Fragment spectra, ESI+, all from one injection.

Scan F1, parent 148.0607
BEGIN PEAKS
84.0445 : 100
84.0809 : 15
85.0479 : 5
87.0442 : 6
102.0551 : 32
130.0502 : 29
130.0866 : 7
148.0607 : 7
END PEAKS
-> glutamic acid, C5H9NO4, [M+H]+, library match (level 2). SMILES NC(CCC(=O)O)C(=O)O Regioisomers cannot be ruled out by MS2. (Organic acids and derivatives / Carboxylic acids and derivatives). Observed at 0.5 min.

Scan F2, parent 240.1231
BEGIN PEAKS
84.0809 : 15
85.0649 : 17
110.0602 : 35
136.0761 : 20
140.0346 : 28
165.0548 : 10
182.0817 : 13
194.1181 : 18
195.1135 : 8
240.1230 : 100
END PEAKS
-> Ion C12H18NO4+, likely [M+H]+ of C12H17NO4; structure open. Observed at 0.5 min.
Chance of each structure for C12H17NO4 [M+H]+: 0.20 CC(CO)NC(Cc1ccc(O)cc1)C(=O)O; 0.80 none of these

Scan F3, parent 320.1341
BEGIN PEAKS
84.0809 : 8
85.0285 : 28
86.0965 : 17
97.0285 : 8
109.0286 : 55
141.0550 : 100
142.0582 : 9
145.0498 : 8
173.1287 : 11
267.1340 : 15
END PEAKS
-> Fragment formulas: 141.0550 C7H9O3+, 109.0286 C6H5O2+. Ion C13H22NO8+, likely [M+NH4]+ of C13H18O8; structure open. Class: Organooxygen compounds. Observed at 0.5 min.
Chance of each structure for C13H18O8 [M+NH4]+: 0.26 Methoxybenzenediol + O-Hex, COc1cc(O)ccc1OC1OC(CO)C(O)C(O)C1O; 0.13 COc1cc(O)cc(OC2OC(CO)C(O)C(O)C2O)c1; 0.12 Tachioside, COc1cc(OC2OC(CO)C(O)C(O)C2O)ccc1O; 0.07 COc1ccc(O)c(OC2OC(CO)C(O)C(O)C2O)c1; 0.06 COc1c(O)cccc1OC1OC(CO)C(O)C(O)C1O; 0.36 none of these

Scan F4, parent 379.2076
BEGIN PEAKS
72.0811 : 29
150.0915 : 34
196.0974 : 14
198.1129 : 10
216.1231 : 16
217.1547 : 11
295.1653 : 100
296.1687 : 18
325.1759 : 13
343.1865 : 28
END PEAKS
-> Ion C16H31N2O8+, likely [M+H]+ of C16H30N2O8; structure open. Class: Carboxylic acids and derivatives. Observed at 0.5 min.
Chance of each structure for C16H30N2O8 [M+H]+: 0.12 CC(C)C(NC(=O)C(NCC(=O)C(O)C(O)C(O)CO)C(C)C)C(=O)O (in silico); 0.04 CC(C)C(NC(=O)C(NCC1(O)OC(CO)C(O)C1O)C(C)C)C(=O)O (in silico); 0.84 none of these

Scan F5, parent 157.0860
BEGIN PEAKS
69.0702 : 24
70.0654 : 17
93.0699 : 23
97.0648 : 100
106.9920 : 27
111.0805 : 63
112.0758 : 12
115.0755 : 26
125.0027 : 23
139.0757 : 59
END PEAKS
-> The ion is best explained as C8H13O3+. Observed at 0.5 min.

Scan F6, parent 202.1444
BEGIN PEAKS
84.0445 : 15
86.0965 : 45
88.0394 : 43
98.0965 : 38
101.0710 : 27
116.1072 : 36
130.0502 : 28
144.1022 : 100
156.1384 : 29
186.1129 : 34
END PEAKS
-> Peaks explained: 186.1129 C9H16NO3+, 144.1022 C7H14NO2+, 116.1072 C6H14NO+, 98.0965 C6H12N+, 88.0394 C3H6NO2+, 86.0965 C5H12N+. Ion C10H20NO3+, likely [M+H]+ of C10H19NO3; structure open. Class: Carboxylic acids and derivatives. Observed at 0.5 min.
Chance of each structure for C10H19NO3 [M+H]+: 0.13 CC(=O)CCNC(CC(C)C)C(=O)O (in silico); 0.07 CC(=O)CC(C)NC(C(=O)O)C(C)C; 0.80 none of these

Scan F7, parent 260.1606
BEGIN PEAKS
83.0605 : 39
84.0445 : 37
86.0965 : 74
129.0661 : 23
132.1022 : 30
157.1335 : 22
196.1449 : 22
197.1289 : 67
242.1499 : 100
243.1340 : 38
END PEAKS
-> Ion C11H22N3O4+, likely [M+H]+ of C11H21N3O4; structure open. Class: Carboxylic acids and derivatives. Observed at 0.5 min.
Chance of each structure for C11H21N3O4 [M+H]+: 0.10 Gln-Ile, CCC(C)C(NC(=O)C(N)CCC(N)=O)C(=O)O; 0.06 Gln-Leu, CC(C)CC(NC(=O)C(N)CCC(N)=O)C(=O)O; 0.84 none of these

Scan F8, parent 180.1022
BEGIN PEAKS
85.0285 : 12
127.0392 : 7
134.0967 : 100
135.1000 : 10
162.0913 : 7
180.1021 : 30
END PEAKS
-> Fragment formulas: 162.0913 C10H12NO+, 134.0967 C9H12N+, 85.0285 C4H5O2+. Composition C10H14NO2+; not identified further. Observed at 0.5 min.

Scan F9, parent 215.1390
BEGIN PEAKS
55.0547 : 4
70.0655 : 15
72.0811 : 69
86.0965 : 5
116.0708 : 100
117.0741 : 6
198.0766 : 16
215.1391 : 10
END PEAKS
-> Putatively Valylproline (C10H18N2O3, [M+H]+): CC(C)C(N)C(=O)N1CCCC1C(=O)O Regioisomers cannot be ruled out by MS2. Class: Organic acids and derivatives / Carboxylic acids and derivatives. Observed at 0.5 min.

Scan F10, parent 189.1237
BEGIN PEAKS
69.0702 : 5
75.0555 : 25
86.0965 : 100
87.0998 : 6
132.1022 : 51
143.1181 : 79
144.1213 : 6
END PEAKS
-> Ion C8H17N2O3+, likely [M+H]+ of C8H16N2O3; structure open. Class: Carboxylic acids and derivatives. Observed at 0.6 min.
Chance of each structure for C8H16N2O3 [M+H]+: 0.15 Gly-Ile, CCC(C)C(NC(=O)CN)C(=O)O; 0.12 Gly-Leu, CC(C)CC(NC(=O)CN)C(=O)O; 0.73 none of these

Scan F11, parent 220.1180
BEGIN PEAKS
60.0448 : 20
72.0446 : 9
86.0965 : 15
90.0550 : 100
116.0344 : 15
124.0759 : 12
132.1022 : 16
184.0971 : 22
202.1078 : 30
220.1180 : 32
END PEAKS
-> Putatively pantothenic acid (C9H17NO5, [M+H]+): CC(C)(CO)C(O)C(=O)NCCC(=O)O Stereochemistry is not determined. Class: Organic oxygen compounds / Organooxygen compounds. Observed at 0.6 min.

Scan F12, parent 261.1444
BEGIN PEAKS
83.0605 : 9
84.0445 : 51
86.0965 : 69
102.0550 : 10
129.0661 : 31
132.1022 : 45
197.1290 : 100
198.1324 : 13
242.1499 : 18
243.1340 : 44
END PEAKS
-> Composition C11H21N2O5+; not identified further. Class: Carboxylic acids and derivatives. Observed at 0.6 min.

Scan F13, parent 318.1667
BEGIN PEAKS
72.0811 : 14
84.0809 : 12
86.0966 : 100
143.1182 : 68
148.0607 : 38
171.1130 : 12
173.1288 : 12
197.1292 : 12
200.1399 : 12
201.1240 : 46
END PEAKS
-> Fragments: 201.1240 C9H17N2O3+, 171.1130 C8H15N2O2+, 148.0607 C5H10NO4+, 143.1182 C7H15N2O+, 86.0966 C5H12N+, 72.0811 C4H10N+. Ion C13H24N3O6+, likely [M+H]+ of C13H23N3O6; structure open. Class: Polypeptides. Observed at 0.6 min.

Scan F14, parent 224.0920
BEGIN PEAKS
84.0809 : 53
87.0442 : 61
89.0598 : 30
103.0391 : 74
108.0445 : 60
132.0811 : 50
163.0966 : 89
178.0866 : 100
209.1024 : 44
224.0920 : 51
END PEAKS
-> Ion C11H14NO4+, likely [M+H]+ of C11H13NO4; structure open. Observed at 0.6 min.
Chance of each structure for C11H13NO4 [M+H]+: 0.08 CC1(C(=O)O)NCCc2cc(O)c(O)cc21; 0.03 13-Hydroxystreptazolin, O=C1OC2C(O)C(=CCO)C3=CCCN1C32; 0.89 none of these

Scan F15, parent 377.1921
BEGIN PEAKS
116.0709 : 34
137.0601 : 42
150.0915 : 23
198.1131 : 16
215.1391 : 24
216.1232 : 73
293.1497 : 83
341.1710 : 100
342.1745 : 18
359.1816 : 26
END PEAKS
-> Fragment formulas: 359.1816 C16H27N2O7+, 341.1710 C16H25N2O6+, 293.1497 C15H21N2O4+, 216.1232 C10H18NO4+, 137.0601 C8H9O2+, 116.0709 C5H10NO2+. Ion C16H29N2O8+, likely [M+H]+ of C16H28N2O8; structure open. Class: Carboxylic acids and derivatives. Observed at 0.6 min.

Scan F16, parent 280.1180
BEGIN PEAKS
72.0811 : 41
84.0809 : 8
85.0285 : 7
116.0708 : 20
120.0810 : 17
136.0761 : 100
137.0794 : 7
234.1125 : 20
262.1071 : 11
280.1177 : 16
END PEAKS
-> Composition C14H18NO5+; not identified further. Class: Carboxylic acids and derivatives. Observed at 0.6 min.

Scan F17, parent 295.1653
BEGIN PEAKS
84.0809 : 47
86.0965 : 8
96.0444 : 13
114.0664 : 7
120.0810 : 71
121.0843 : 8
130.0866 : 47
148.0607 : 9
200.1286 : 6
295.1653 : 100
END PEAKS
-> Composition C15H23N2O4+; not identified further. Class: Carboxylic acids and derivatives. Observed at 0.6 min.

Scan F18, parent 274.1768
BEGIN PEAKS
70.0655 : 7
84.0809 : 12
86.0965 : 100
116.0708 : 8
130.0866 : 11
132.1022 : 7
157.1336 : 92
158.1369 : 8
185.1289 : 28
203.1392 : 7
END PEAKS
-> Ion C12H24N3O4+, likely [M+H]+ of C12H23N3O4; structure open. Class: Polypeptides. Observed at 0.6 min.
Chance of each structure for C12H23N3O4 [M+H]+: 0.15 Ile-Ala-Ala, CCC(C)C(N)C(=O)NC(C)C(=O)NC(C)C(=O)O; 0.11 Leu-Ala-Ala, CC(C)CC(N)C(=O)NC(C)C(=O)NC(C)C(=O)O; 0.74 none of these

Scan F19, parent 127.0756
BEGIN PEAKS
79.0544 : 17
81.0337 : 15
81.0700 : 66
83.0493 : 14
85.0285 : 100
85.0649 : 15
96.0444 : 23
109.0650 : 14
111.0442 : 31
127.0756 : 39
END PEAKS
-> Composition C7H11O2+; not identified further. Observed at 0.6 min.

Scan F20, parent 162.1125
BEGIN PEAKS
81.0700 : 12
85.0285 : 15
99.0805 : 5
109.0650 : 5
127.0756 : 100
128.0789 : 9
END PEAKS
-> Fragments: 127.0756 C7H11O2+, 85.0285 C4H5O2+. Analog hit: gamma-Octanolactone | CCCCC1CCC(=O)O1 | [M+NH4]+ | delta +1.9793 | +O -CH2. Formula C7H12O3, [M+NH4]+. The link is tentative. Observed at 0.6 min.

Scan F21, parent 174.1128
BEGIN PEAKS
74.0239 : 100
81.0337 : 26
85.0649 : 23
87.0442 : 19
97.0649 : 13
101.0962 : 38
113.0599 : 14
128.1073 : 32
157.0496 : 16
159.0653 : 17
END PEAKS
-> Peaks explained: 128.1073 C7H14NO+, 101.0962 C6H13O+, 87.0442 C4H7O2+, 85.0649 C5H9O+, 81.0337 C5H5O+, 74.0239 C2H4NO2+. Ion C8H16NO3+, likely [M+H]+ of C8H15NO3; structure open. Class: Carboxylic acids and derivatives. Observed at 0.6 min.
Chance of each structure for C8H15NO3 [M+H]+: 0.13 2-amino-4-oxooctanoic acid, CCCCC(=O)CC(N)C(=O)O; 0.05 CC(C)CC(=O)CC(N)C(=O)O (in silico); 0.82 none of these

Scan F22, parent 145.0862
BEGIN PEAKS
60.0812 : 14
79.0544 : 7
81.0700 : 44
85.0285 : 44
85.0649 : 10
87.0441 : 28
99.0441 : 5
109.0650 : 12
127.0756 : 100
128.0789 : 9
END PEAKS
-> Peaks explained: 127.0756 C7H11O2+, 85.0285 C4H5O2+. Ion C7H13O3+, likely [M+H]+ of C7H12O3; structure open. Observed at 0.6 min.
Chance of each structure for C7H12O3 [M+H]+: 0.06 3-(oxolan-2-yl)propanoic acid, O=C(O)CCC1CCCO1; 0.04 5-(2-hydroxypropyl)oxolan-2-one, CC(O)CC1CCC(=O)O1; 0.90 none of these

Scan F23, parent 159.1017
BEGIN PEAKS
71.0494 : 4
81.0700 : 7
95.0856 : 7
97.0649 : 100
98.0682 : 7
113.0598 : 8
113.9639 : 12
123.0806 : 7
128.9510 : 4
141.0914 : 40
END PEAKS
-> Composition C8H15O3+; not identified further. Observed at 0.7 min.

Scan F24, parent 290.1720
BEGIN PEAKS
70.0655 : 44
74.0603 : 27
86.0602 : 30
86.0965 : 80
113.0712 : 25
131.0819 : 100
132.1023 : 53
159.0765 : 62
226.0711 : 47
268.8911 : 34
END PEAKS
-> Ion C12H24N3O5+, likely [M+H]+ of C12H23N3O5; structure open. Observed at 0.7 min.

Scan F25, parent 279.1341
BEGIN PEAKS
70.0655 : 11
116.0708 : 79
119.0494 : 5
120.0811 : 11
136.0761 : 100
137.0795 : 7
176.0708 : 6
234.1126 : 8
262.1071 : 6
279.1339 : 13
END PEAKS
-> Diagnostic: 136.0761 tyrosine immonium, 120.0811 phenylalanine immonium. Level 2: tyrosyl-proline | C14H18N2O4 | [M+H]+ | NC(Cc1ccc(O)cc1)C(=O)N1CCCC1C(=O)O Isomers are not excluded. Belongs to Carboxylic acids and derivatives. Observed at 0.7 min.

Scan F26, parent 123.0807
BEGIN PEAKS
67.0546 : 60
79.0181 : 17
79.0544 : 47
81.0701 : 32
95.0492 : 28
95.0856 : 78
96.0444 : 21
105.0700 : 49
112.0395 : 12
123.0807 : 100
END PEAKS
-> Composition C8H11O+; not identified further. Observed at 0.7 min.

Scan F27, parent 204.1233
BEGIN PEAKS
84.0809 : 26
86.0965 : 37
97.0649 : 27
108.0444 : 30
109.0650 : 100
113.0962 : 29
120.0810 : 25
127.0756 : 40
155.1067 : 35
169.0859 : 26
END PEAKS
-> Fragments: 127.0756 C7H11O2+, 109.0650 C7H9O+. Composition C9H18NO4+; not identified further. Observed at 0.7 min.

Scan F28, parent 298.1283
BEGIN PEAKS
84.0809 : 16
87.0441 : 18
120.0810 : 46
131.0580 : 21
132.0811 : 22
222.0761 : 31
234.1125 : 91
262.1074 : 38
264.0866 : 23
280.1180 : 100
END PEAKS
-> Ion C14H20NO6+, likely [M+H]+ of C14H19NO6; structure open. Class: Carboxylic acids and derivatives. Observed at 0.7 min.
Chance of each structure for C14H19NO6 [M+H]+: 0.24 O=C(O)C(Cc1ccccc1)NCC1(O)OCC(O)C1O; 0.19 O=C(O)C(Cc1ccccc1)NCC(=O)C(O)C(O)CO; 0.57 none of these

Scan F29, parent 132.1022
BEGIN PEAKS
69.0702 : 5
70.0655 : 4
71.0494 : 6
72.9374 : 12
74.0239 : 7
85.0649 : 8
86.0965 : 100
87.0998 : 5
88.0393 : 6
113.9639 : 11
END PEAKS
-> Fragment formulas: 86.0965 C5H12N+, 85.0649 C5H9O+, 74.0239 C2H4NO2+, 71.0494 C4H7O+. Ion C6H14NO2+, likely [M+H]+ of C6H13NO2; structure open. Class: Carboxylic acids and derivatives. Observed at 0.7 min.
Chance of each structure for C6H13NO2 [M+H]+: 0.11 Leucine, CC(C)CC(N)C(=O)O; 0.11 Isoleucine, CCC(C)C(N)C(=O)O; 0.05 Norleucine, CCCCC(N)C(=O)O; 0.73 none of these

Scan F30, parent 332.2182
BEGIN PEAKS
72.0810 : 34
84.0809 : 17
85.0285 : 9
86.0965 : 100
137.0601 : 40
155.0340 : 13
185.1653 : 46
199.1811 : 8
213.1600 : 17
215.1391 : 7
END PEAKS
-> Assigned ions: 185.1653 C10H21N2O+, 86.0965 C5H12N+. Ion C15H30N3O5+, likely [M+H]+ of C15H29N3O5; structure open. Observed at 0.8 min.
Chance of each structure for C15H29N3O5 [M+H]+: 0.09 Leu-Val-Thr, CC(C)CC(N)C(=O)NC(C(=O)NC(C(=O)O)C(C)O)C(C)C; 0.03 Ile-Val-Thr, CCC(C)C(N)C(=O)NC(C(=O)NC(C(=O)O)C(C)O)C(C)C; 0.88 none of these

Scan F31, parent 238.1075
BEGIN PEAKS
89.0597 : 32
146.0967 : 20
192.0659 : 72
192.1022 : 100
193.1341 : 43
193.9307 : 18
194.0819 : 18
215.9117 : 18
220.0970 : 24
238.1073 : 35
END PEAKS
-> Fragments: 220.0970 C12H14NO3+, 192.1022 C11H14NO2+, 192.0659 C10H10NO3+, 89.0597 C4H9O2+. Ion C12H16NO4+, likely [M+H]+ of C12H15NO4; structure open. Observed at 0.8 min.

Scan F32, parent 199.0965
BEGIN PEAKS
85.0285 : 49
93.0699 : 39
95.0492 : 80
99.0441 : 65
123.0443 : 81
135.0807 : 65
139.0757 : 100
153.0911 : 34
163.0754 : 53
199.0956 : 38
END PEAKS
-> Formula only (level 4): ion C10H15O4+; adduct uncertain. Observed at 0.8 min.

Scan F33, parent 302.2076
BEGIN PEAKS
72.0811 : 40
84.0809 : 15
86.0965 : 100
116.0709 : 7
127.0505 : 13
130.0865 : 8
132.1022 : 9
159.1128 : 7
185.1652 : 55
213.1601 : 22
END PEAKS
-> Ion C14H28N3O4+, likely [M+H]+ of C14H27N3O4; structure open. Class: Polypeptides. Observed at 0.8 min.
Chance of each structure for C14H27N3O4 [M+H]+: 0.06 Ile-Val-Ala, CCC(C)C(N)C(=O)NC(C(=O)NC(C)C(=O)O)C(C)C; 0.04 Val-Ile-Ala, CCC(C)C(NC(=O)C(N)C(C)C)C(=O)NC(C)C(=O)O; 0.90 none of these

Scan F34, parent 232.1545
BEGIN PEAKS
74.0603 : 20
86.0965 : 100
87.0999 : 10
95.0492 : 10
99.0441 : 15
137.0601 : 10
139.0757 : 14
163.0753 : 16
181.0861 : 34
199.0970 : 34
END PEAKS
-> Composition C11H22NO4+; not identified further. Class: Carboxylic acids and derivatives. Observed at 0.8 min.

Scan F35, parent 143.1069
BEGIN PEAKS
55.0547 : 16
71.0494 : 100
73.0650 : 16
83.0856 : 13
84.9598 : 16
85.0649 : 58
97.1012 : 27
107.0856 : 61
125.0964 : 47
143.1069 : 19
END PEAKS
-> Composition C8H15O2+; not identified further. Observed at 0.9 min.

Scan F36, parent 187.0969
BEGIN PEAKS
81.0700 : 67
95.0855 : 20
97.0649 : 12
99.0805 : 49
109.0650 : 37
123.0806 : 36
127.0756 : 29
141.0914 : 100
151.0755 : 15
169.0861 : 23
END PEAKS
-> Peaks explained: 141.0914 C8H13O2+, 109.0650 C7H9O+, 99.0805 C6H11O+, 81.0700 C6H9+. Composition C9H15O4+; not identified further. Observed at 0.9 min.

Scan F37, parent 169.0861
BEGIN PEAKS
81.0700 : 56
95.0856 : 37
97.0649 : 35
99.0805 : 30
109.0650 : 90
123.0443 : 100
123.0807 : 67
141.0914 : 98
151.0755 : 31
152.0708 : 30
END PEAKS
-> Composition C9H13O3+; not identified further. Possibly an in-source product of F36. Observed at 0.9 min.

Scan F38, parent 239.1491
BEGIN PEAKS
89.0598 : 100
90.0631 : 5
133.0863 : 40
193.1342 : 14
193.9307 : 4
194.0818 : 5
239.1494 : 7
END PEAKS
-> Composition C10H23O6+; not identified further. Class: Organooxygen compounds. Possibly formed in the source. Observed at 0.9 min.

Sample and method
Source: Homo sapiens
Instrument: Q Exactive
Study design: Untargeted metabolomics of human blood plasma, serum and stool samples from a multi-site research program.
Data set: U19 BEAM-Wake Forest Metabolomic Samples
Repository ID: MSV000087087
